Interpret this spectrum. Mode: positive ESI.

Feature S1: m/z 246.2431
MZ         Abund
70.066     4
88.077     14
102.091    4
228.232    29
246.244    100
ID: Composition C14H32NO2+; not identified further. Confidence 1.00. tR 303 s.
Peaks:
246.244 C14H32NO2+ (precursor)
228.232 C14H30NO+

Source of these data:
Mass spectrometer: maXis
Sample: run type: blank; method: C18 reverse phase UHPLC, maXis Impact HD, ESI positive
Data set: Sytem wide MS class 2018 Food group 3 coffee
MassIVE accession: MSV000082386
